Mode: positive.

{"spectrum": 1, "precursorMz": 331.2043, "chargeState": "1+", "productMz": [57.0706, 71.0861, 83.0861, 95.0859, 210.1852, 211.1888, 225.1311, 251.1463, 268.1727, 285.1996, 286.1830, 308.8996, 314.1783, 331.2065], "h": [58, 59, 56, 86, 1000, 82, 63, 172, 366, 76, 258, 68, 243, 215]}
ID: Composition C16H31N2O3S+; not identified further. Class: Carboxylic acids and derivatives. It comes off at 602 s. Collision energy 30.
Peak assignments: 57.0706 C4H9+; 71.0861 C5H11+; 83.0861 C6H11+; 95.0859 C7H11+; 210.1852 C13H24NO+; 225.1311 C13H21OS+; 251.1463 C15H23OS+ (CH8N2O2 lost); 268.1727 C15H26NOS+ (CH5NO2 lost); 285.1996 C15H29N2OS+ (CH2O2 lost); 286.1830 C15H28NO2S+ (CH3NO lost); 314.1783 C16H28NO3S+ (NH3 lost); 331.2065 C16H31N2O3S+ (precursor)

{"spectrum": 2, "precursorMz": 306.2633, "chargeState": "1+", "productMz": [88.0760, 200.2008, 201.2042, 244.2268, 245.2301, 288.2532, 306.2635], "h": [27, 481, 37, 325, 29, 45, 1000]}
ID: C16H36NO4+; most likely C16H35NO4 as [M+H]+. No structure assigned. It comes off at 597 s. Collision energy 30.
Peak assignments: 88.0760 C4H10NO+; 200.2008 C12H26NO+; 244.2268 C14H30NO2+ (C2H6O2 lost); 288.2532 C16H34NO3+ (H2O lost); 306.2635 C16H36NO4+ (precursor)

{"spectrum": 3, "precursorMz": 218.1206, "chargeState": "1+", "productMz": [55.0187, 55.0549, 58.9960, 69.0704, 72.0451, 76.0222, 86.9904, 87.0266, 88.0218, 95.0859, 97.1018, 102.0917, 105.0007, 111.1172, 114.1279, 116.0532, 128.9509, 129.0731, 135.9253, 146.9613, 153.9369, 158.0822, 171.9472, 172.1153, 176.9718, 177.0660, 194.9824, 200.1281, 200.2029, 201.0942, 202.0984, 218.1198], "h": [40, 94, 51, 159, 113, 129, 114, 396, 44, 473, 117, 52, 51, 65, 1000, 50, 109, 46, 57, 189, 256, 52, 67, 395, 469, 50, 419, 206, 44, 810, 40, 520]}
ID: C10H20NO2S+; most likely C10H19NO2S as [M+H]+. No structure assigned. Class: Carboxylic acids and derivatives. It comes off at 604 s. Collision energy 30.
Peak assignments: 55.0187 C3H3O+; 55.0549 C4H7+; 58.9960 C2H3S+; 69.0704 C5H9+; 72.0451 C3H6NO+; 76.0222 C2H6NS+; 86.9904 C3H3OS+; 87.0266 C4H7S+; 88.0218 C3H6NS+; 95.0859 C7H11+; 97.1018 C7H13+; 102.0917 C5H12NO+; 105.0007 C3H5O2S+; 111.1172 C8H15+; 114.1279 C7H16N+; 116.0532 C5H10NS+; 129.0731 C7H13S+ (C3H7NO2 lost); 172.1153 C9H18NS+ (CH2O2 lost); 201.0942 C10H17O2S+ (NH3 lost); 218.1198 C10H20NO2S+ (precursor)
Possible structures for C10H19NO2S [M+H]+ (probability): 2-hexyl-1,3-thiazolidine-4-carboxylic acid, CCCCCCC1NC(C(=O)O)CS1, p=38%; none of these, p=62%

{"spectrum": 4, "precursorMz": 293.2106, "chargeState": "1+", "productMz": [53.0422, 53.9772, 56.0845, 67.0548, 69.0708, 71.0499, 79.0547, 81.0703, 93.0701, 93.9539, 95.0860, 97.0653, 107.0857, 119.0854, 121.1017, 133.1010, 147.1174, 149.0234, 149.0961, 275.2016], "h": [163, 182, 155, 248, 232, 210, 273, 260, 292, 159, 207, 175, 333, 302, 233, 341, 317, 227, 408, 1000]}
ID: Composition C18H29O3+; not identified further. It comes off at 611 s. Collision energy 30.
Peak assignments: 67.0548 C5H7+; 69.0708 C5H9+; 71.0499 C4H7O+; 79.0547 C6H7+; 81.0703 C6H9+; 93.0701 C7H9+; 95.0860 C7H11+; 97.0653 C6H9O+; 107.0857 C8H11+; 119.0854 C9H11+; 121.1017 C9H13+; 133.1010 C10H13+; 147.1174 C11H15+; 149.0961 C10H13O+; 275.2016 C18H27O2+ (H2O lost)

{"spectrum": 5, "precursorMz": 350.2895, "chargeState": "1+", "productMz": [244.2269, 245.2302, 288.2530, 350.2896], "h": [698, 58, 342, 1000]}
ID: Composition C18H40NO5+; not identified further. It comes off at 605 s. Collision energy 30.
Peak assignments: 244.2269 C14H30NO2+; 288.2530 C16H34NO3+ (C2H6O2 lost); 350.2896 C18H40NO5+ (precursor)

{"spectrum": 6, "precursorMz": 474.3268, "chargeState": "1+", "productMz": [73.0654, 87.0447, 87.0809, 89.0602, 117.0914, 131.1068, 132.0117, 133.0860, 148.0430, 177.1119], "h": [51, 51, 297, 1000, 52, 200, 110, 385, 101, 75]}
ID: Level 3: related to the [M+NH4]+ ion of undecaethylene glycol, OCCOCCOCCOCCOCCOCCOCCOCCOCCOCCOCCO, with -CH2O2 (-46.0055 Da). So [M+NH4]+ of C21H44O10. The formula is firmer than the structure. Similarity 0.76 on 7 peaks. It comes off at 614 s. Collision energy 30.
Peak assignments: 73.0654 C4H9O+; 87.0447 C4H7O2+; 87.0809 C5H11O+; 89.0602 C4H9O2+; 131.1068 C7H15O2+; 133.0860 C6H13O3+; 177.1119 C8H17O4+

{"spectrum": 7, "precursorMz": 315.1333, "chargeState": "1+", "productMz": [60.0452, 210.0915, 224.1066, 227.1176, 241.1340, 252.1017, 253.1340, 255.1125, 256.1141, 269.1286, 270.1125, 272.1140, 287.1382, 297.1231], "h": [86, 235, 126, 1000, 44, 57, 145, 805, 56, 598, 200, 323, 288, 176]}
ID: C17H19N2O4+; most likely C17H18N2O4 as [M+H]+. No structure assigned. Class: Tetrapyrroles and derivatives. It comes off at 607 s. Collision energy 30.
Peak assignments: 60.0452 C2H6NO+; 210.0915 C14H12NO+; 224.1066 C15H14NO+ (C2H5NO3 lost); 227.1176 C14H15N2O+ (C3H4O3 lost); 241.1340 C15H17N2O+ (C2H2O3 lost); 252.1017 C16H14NO2+ (CH5NO2 lost); 253.1340 C16H17N2O+ (CH2O3 lost); 255.1125 C15H15N2O2+ (C2H4O2 lost); 269.1286 C16H17N2O2+ (CH2O2 lost); 270.1125 C16H16NO3+ (CH3NO lost); 297.1231 C17H17N2O3+ (H2O lost)
Possible structures for C17H18N2O4 [M+H]+ (probability): C=CC1=C(C)C(=O)NC1=Cc1[nH]c(C=O)c(CCC(=O)O)c1C, p=18%; C=CC1=C(C)C(=Cc2[nH]c(C=O)c(CCC(=O)O)c2C)NC1=O, p=9%; none of these, p=73%

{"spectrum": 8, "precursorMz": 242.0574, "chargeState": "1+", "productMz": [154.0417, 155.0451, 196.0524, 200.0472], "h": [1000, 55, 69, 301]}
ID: C11H13ClNO3+; most likely C11H12ClNO3 as [M+H]+. No structure assigned. Class: Carboxylic acids and derivatives. It comes off at 595 s. Collision energy 30.
Peak assignments: 154.0417 C8H9ClN+ (C3H4O3 lost); 196.0524 C10H11ClNO+ (CH2O2 lost); 200.0472 C9H11ClNO2+ (C2H2O lost)
Possible structures for C11H12ClNO3 [M+H]+ (probability): N-acetyl-4-chlorophenylalanine, CC(=O)NC(Cc1ccc(Cl)cc1)C(=O)O, p=19%; 2-acetamido-3-(3-chlorophenyl)propanoic acid, CC(=O)NC(Cc1cccc(Cl)c1)C(=O)O, p=9%; 2-acetamido-3-(2-chlorophenyl)propanoic acid, CC(=O)NC(Cc1ccccc1Cl)C(=O)O, p=7%; none of these, p=65%

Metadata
Source: Mus musculus
Mass spectrometer: Thermo Q Exactive Orbitrap
Study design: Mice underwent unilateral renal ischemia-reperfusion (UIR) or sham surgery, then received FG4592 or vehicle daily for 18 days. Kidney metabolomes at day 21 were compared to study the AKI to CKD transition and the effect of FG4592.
Time: day 21 after surgery
Material: kidney
Treatment: sham surgery
Method: positive mode
Strain: C57BL/6
Data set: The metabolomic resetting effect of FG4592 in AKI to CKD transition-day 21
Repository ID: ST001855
